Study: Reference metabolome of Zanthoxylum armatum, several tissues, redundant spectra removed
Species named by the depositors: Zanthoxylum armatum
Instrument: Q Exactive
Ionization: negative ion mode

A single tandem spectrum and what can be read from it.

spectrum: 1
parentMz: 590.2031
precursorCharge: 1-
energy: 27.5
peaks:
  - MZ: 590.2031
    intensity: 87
    ann: "precursor"
  - MZ: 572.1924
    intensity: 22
    ann: "C25H27FN7O8- (H2O lost)"
  - MZ: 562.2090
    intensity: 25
    ann: "C24H29FN7O8- (CO lost)"
  - MZ: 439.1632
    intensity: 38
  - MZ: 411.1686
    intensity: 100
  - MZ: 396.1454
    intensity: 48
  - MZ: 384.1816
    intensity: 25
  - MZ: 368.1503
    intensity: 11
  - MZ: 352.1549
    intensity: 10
    ann: "C14H19FN7O3-"
  - MZ: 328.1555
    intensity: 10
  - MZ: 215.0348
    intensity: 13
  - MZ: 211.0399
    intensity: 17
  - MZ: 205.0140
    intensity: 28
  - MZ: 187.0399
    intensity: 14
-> C25H29FN7O9- fits the precursor and fragments; [M-H]- of C25H30FN7O9. Structure not assigned.
